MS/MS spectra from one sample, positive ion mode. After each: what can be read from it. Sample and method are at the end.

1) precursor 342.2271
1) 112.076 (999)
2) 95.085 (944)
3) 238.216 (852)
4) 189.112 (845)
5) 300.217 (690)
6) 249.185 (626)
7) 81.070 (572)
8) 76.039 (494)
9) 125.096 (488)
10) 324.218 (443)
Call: Fragment formulas: 112.076 C6H10NO+, 95.085 C7H11+. Likely formula C18H31NO5 ([M+H]+, ion C18H32NO5+). Confidence 0.84. Elutes at 4.9 min.

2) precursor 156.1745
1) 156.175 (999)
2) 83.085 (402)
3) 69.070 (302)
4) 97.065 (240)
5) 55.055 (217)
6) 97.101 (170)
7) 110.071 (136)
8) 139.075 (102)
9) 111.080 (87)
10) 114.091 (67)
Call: Ion formula C10H22N+; adduct and structure open. Possibly formed in the source. Confidence 0.96. Elutes at 5.0 min.

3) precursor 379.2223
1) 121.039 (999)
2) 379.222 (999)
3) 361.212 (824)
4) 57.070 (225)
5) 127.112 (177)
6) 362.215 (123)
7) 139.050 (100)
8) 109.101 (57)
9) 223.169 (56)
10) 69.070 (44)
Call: Fragments: 361.212 C20H29N2O4+, 127.112 C8H15O+, 121.039 C6H5N2O+, 57.070 C4H9+. Ion formula C20H31N2O5+; adduct and structure open. Confidence 0.94. Elutes at 4.9 min.

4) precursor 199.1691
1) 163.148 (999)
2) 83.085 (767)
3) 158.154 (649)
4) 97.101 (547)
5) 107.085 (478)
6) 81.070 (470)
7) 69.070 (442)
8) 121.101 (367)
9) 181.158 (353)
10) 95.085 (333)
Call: Fragments: 163.148 C12H19+, 97.101 C7H13+, 83.085 C6H11+. Ion formula C12H23O2+; adduct and structure open. Confidence 1.00. Elutes at 4.9 min.

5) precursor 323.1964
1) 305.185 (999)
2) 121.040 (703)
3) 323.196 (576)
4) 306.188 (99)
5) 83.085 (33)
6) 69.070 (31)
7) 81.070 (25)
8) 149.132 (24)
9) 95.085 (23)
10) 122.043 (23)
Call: Likely formula C17H26N2O4 ([M+H]+, ion C17H27N2O4+). Confidence 0.83. Elutes at 5.1 min.

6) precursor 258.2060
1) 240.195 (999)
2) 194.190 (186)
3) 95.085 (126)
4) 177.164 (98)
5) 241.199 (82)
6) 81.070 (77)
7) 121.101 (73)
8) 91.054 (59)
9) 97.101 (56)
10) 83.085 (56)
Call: Fragments: 240.195 C14H26NO2+, 194.190 C13H24N+. Likely formula C14H27NO3 ([M+H]+, ion C14H28NO3+). Class: Fatty Acyls. Confidence 0.98. Elutes at 4.9 min.
Candidates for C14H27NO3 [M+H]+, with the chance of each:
- 14-amino-14-oxotetradecanoic acid, NC(=O)CCCCCCCCCCCCC(=O)O (in silico) 12%
- 14-amino-7-oxotetradecanoic acid, NCCCCCCCC(=O)CCCCCC(=O)O 6%
- other 82%

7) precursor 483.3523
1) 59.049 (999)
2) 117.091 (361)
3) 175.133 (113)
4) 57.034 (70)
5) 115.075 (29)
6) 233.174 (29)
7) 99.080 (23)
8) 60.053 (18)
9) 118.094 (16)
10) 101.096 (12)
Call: Fragment formulas: 175.133 C9H19O3+, 117.091 C6H13O2+, 59.049 C3H7O+. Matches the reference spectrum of PPG (8). Formula C24H50O9, ion [M+H]+, structure CC(O)COC(C)COC(C)COC(C)COC(C)COC(C)COC(C)COC(C)CO. Compound class: Organic oxygen compounds / Organooxygen compounds. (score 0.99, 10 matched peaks). Elutes at 4.8 min.

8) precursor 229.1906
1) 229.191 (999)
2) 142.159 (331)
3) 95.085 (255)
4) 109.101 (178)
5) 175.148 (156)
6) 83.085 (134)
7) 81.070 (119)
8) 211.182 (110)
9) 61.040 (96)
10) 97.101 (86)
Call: Assigned ions: 142.159 C9H20N+, 109.101 C8H13+, 97.101 C7H13+, 95.085 C7H11+, 83.085 C6H11+, 81.070 C6H9+. Tentative composition C12H25N2O2+. Confidence 0.76. Elutes at 4.9 min.

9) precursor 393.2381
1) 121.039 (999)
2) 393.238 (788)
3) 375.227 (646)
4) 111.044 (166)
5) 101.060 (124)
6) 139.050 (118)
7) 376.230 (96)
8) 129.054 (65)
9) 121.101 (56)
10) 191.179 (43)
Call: Peaks explained: 375.227 C21H31N2O4+, 121.039 C6H5N2O+, 111.044 C6H7O2+, 101.060 C5H9O2+. Tentative composition C21H33N2O5+. Confidence 0.63. Elutes at 5.0 min.

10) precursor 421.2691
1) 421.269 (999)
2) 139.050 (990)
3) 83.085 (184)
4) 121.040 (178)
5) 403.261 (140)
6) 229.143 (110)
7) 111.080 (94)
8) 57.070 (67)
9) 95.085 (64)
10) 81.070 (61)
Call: Fragment formulas: 229.143 C12H21O4+, 139.050 C6H7N2O2+, 121.040 C6H5N2O+, 111.080 C7H11O+, 83.085 C6H11+, 57.070 C4H9+. The ion is best explained as C23H37N2O5+. Elutes at 5.1 min.

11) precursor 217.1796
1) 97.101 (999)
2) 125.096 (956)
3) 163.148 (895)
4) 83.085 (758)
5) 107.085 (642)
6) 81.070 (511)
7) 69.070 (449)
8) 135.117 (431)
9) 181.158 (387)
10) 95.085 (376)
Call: Peaks explained: 163.148 C12H19+, 107.085 C8H11+, 97.101 C7H13+, 83.085 C6H11+, 81.070 C6H9+, 69.070 C5H9+. Likely formula C12H24O3 ([M+H]+, ion C12H25O3+). Class: Fatty Acyls. Confidence 0.97. Elutes at 4.9 min.

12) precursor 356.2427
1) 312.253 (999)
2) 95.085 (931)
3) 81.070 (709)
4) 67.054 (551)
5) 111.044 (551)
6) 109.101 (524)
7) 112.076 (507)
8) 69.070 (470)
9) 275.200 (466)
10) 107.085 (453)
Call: Fragments: 312.253 C18H34NO3+, 95.085 C7H11+. Ion formula C19H34NO5+; adduct and structure open. Confidence 0.98. Elutes at 5.2 min.

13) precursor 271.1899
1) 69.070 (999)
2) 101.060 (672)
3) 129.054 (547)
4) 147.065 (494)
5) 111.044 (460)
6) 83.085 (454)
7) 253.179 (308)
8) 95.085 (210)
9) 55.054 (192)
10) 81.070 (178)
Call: Ion formula C15H27O4+; adduct and structure open. Confidence 0.99. Elutes at 4.8 min.

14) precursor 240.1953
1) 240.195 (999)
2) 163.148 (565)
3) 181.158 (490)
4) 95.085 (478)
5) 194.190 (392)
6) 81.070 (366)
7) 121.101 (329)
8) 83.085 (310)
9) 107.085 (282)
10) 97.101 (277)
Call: Fragments: 181.158 C12H21O+, 163.148 C12H19+. Tentative composition C14H26NO2+. Confidence 0.67. Elutes at 4.9 min.

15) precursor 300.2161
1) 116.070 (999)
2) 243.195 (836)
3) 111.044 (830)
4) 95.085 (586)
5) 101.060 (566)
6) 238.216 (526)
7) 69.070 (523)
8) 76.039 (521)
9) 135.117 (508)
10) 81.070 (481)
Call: Fragment formulas: 243.195 C14H27O3+, 116.070 C5H10NO2+. Likely formula C16H29NO4 ([M+H]+, ion C16H30NO4+). Confidence 0.84. Elutes at 5.0 min.

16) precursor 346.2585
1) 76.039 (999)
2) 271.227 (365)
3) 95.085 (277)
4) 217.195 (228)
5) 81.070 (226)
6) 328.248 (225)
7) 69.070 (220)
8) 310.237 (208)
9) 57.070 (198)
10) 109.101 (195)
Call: Main product ions: 328.248 C18H34NO4+, 95.085 C7H11+, 81.070 C6H9+, 76.039 C2H6NO2+, 69.070 C5H9+, 57.070 C4H9+. Level 3: related to the [M+H]+ ion of 3-hydroxyhexadecanoyl glycine, CCCCCCCCCCCCCC(O)CC(=O)NCC(=O)O, with +O (+15.9949 Da). Likely C18H35NO5, observed as [M+H]+. The formula is firmer than the structure. Elutes at 4.9 min.

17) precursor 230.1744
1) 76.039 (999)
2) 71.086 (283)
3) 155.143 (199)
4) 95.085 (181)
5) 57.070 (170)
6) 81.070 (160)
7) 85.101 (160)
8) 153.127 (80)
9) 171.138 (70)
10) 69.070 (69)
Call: Assigned ions: 155.143 C10H19O+, 95.085 C7H11+, 81.070 C6H9+, 76.039 C2H6NO2+, 71.086 C5H11+, 57.070 C4H9+. [M+H]+ of Gly-C10:0 (C12H23NO3); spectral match. CCCCCCCCCC(=O)NCC(=O)O. Compound class: Organic acids and derivatives > Carboxylic acids and derivatives. Elutes at 5.1 min.

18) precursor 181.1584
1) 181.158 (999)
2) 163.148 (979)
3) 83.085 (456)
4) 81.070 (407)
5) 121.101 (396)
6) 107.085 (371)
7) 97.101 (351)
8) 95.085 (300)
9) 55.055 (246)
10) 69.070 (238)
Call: Fragments: 163.148 C12H19+, 121.101 C9H13+, 83.085 C6H11+, 81.070 C6H9+. Ion formula C12H21O+; adduct and structure open. Confidence 1.00. Co-elutes with scan 14, which gives this ion as a fragment: possibly formed in the source. Elutes at 4.9 min.

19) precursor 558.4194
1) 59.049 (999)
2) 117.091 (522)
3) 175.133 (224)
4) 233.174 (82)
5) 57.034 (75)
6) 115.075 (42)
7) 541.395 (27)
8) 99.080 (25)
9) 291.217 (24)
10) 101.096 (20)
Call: Main product ions: 117.091 C6H13O2+, 59.049 C3H7O+. [M+NH4]+ of C27H56O10: PPG (9), CC(O)COC(C)COC(C)COC(C)COC(C)COC(C)COC(C)COC(C)COC(C)CO. Class: Organooxygen compounds. Confidence 0.97. Elutes at 5.2 min.
Candidates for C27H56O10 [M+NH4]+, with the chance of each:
- PPG (9), CC(O)COC(C)COC(C)COC(C)COC(C)COC(C)COC(C)COC(C)COC(C)CO 97%
- other 3%

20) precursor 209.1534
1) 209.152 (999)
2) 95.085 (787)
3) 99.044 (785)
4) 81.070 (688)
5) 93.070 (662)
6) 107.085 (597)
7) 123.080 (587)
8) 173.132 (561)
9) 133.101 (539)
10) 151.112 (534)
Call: No annotation. Elutes at 5.1 min.

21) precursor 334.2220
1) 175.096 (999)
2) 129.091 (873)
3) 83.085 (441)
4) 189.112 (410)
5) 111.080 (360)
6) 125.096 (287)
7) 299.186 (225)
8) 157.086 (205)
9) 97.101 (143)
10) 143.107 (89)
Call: Fragments: 175.096 C8H15O4+, 129.091 C7H13O2+, 83.085 C6H11+. Likely formula C16H28O6 ([M+NH4]+, ion C16H32NO6+). Confidence 0.98. Elutes at 5.0 min.

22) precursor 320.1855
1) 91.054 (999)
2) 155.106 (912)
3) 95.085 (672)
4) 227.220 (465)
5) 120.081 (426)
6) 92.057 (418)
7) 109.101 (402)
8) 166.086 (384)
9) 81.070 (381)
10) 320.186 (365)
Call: Fragment formulas: 155.106 C9H15O2+, 120.081 C8H10N+, 95.085 C7H11+, 91.054 C7H7+. Ion formula C18H26NO4+; adduct and structure open. Confidence 0.94. Elutes at 5.1 min.

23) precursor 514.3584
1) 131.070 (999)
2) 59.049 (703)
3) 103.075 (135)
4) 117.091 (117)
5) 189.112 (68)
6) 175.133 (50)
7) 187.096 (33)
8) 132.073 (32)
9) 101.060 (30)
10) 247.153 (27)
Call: Fragments: 131.070 C6H11O3+, 103.075 C5H11O2+, 59.049 C3H7O+. Likely formula C24H48O10 ([M+NH4]+, ion C24H52NO10+). Confidence 0.97. Elutes at 4.9 min.
Candidates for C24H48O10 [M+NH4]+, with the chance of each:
- CC(O)COC(C)COC(C)COC(C)COC(C)COC(C)COC(C)COC(C)C(=O)O (in silico) 16%
- CC(O)COC(C)COC(C)COC(C)C(=O)OC(C)COC(C)COC(C)COC(C)CO 8%
- CC(O)COC(C)COC(C)COC(C)COC(C)COC(C)COC(C)COCCC(=O)O 4%
- other 72%

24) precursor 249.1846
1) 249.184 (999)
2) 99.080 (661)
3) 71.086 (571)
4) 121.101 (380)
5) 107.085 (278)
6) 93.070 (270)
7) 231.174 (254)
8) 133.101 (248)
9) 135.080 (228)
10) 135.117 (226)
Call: Peaks explained: 231.174 C16H23O+, 121.101 C9H13+, 107.085 C8H11+, 99.080 C6H11O+, 93.070 C7H9+, 71.086 C5H11+. Ion formula C16H25O2+; adduct and structure open. Confidence 0.99. Elutes at 5.0 min.

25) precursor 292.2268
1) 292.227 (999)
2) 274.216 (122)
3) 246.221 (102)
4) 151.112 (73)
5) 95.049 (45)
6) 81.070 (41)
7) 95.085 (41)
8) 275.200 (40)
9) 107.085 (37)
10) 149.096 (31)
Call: Fragments: 274.216 C18H28NO+, 246.221 C17H28N+, 151.112 C10H15O+, 95.085 C7H11+, 95.049 C6H7O+, 81.070 C6H9+. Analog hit: FA 18:2;O3 | [M+H-2H2O]+ | delta -0.9840 | +HN -O. That gives C18H30NO2+. The formula is firmer than the structure. Elutes at 4.9 min.

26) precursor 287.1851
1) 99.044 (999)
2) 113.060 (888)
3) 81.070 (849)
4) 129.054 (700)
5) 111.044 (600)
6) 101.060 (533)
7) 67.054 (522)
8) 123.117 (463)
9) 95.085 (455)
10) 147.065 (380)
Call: Fragments: 129.054 C6H9O3+, 113.060 C6H9O2+, 99.044 C5H7O2+, 81.070 C6H9+. Ion formula C15H27O5+; adduct and structure open. Confidence 0.93. Elutes at 5.1 min.

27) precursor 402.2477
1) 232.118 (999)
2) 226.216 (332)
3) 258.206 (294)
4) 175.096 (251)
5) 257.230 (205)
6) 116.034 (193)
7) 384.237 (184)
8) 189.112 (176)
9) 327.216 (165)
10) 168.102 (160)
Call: Main product ions: 384.237 C20H34NO6+, 258.206 C14H28NO3+, 232.118 C10H18NO5+, 226.216 C14H28NO+, 175.096 C8H15O4+, 116.034 C4H6NO3+. Likely formula C20H35NO7 ([M+H]+, ion C20H36NO7+). Confidence 0.92. Elutes at 5.0 min.

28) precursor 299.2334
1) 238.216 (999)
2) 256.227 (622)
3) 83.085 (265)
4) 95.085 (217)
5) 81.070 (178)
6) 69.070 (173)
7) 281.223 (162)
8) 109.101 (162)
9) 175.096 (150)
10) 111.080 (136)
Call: Main product ions: 256.227 C15H30NO2+, 238.216 C15H28NO+. C16H31N2O3+ fits the precursor and fragments; [M+H]+ of C16H30N2O3. Structure not assigned. Elutes at 5.0 min.

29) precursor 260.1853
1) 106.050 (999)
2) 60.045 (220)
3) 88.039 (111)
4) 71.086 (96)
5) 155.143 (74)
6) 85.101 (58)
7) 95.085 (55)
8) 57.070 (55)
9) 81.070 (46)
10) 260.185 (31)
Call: Main product ions: 155.143 C10H19O+, 106.050 C3H8NO3+, 88.039 C3H6NO2+, 85.101 C6H13+, 71.086 C5H11+, 60.045 C2H6NO+. C13H25NO4, seen as [M+H]+. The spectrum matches Ser-C10:0, CCCCCCCCCC(=O)NC(CO)C(=O)O (MSI level 2). Elutes at 4.9 min.

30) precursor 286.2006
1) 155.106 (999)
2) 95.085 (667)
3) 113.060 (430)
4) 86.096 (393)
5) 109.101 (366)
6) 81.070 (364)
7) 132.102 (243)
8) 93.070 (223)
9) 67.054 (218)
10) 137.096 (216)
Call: Ion formula C15H28NO4+; adduct and structure open. Class: Carboxylic acids and derivatives. Confidence 1.00. Elutes at 4.9 min.

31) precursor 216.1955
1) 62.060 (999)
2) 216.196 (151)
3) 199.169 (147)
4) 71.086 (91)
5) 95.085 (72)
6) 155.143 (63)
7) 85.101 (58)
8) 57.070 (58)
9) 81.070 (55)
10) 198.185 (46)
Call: Fragment formulas: 199.169 C12H23O2+, 95.085 C7H11+, 71.086 C5H11+, 62.060 C2H8NO+. Ion formula C12H26NO2+; adduct and structure open. Class: Organonitrogen compounds. Confidence 1.00. Elutes at 5.0 min.

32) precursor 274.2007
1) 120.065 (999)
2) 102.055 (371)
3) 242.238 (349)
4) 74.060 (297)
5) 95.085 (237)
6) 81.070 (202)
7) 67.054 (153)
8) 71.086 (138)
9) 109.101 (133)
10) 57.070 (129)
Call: Fragments: 120.065 C4H10NO3+, 102.055 C4H8NO2+. Likely formula C14H27NO4 ([M+H]+, ion C14H28NO4+). Class: Carboxylic acids and derivatives. Confidence 0.98. Elutes at 5.2 min.

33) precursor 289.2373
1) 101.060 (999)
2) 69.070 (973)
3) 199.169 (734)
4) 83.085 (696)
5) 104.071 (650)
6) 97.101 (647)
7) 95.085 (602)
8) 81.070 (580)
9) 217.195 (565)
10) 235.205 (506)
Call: Peaks explained: 199.169 C12H23O2+, 101.060 C5H9O2+, 69.070 C5H9+. Likely formula C16H32O4 ([M+H]+, ion C16H33O4+). Confidence 0.99. Elutes at 4.9 min.

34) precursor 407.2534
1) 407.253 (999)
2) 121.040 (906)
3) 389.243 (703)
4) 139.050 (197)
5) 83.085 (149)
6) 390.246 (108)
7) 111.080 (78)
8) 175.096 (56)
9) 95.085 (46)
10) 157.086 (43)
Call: Assigned ions: 389.243 C22H33N2O4+, 139.050 C6H7N2O2+, 121.040 C6H5N2O+, 83.085 C6H11+. Likely formula C22H34N2O5 ([M+H]+, ion C22H35N2O5+). Confidence 0.81. Elutes at 5.1 min.
Candidates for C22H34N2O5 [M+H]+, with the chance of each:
- O=C(O)CCCCCCCCCCCCCCC(=O)Nc1ncccc1C(=O)O (in silico) 18%
- other 82%

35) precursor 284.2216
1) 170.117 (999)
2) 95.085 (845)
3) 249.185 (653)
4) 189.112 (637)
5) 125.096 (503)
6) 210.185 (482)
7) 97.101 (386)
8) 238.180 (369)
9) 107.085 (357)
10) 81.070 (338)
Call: Assigned ions: 249.185 C16H25O2+, 170.117 C9H16NO2+, 125.096 C8H13O+, 95.085 C7H11+. Ion formula C16H30NO3+; adduct and structure open. Confidence 1.00. Elutes at 5.0 min.

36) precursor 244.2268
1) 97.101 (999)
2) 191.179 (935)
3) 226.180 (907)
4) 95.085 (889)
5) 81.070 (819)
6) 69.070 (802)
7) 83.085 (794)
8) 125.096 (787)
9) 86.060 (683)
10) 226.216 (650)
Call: Assigned ions: 191.179 C14H23+, 97.101 C7H13+. Ion formula C14H30NO2+; adduct and structure open. Confidence 1.00. Elutes at 5.0 min.

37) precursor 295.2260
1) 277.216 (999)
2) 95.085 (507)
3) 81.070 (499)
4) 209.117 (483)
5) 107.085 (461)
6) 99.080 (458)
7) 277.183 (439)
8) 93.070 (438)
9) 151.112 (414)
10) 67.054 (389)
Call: Fragment formulas: 277.216 C18H29O2+, 95.085 C7H11+, 81.070 C6H9+. [M+H]+ of C18H30O3. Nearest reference: FA 18:3;O; the fit is partial. Compound class: fatty acid. Elutes at 4.9 min.

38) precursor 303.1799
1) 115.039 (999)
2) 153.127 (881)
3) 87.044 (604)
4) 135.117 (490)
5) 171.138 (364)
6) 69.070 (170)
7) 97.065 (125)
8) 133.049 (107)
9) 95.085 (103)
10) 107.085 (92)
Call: Fragments: 153.127 C10H17O+, 135.117 C10H15+, 115.039 C5H7O3+, 87.044 C4H7O2+. Likely formula C15H26O6 ([M+H]+, ion C15H27O6+). Confidence 0.80. Elutes at 4.8 min.

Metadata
Source given for the study: built environment
Mass spectrometer: Q Exactive
Study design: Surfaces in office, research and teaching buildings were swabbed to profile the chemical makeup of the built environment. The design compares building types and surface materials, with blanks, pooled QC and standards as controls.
Material: metal surface swab
Method: C18 positive ESI Q Exactive Plus
Setting: research building
Surface location: door_handle_lab
Extract: 50% ethanol
Dataset: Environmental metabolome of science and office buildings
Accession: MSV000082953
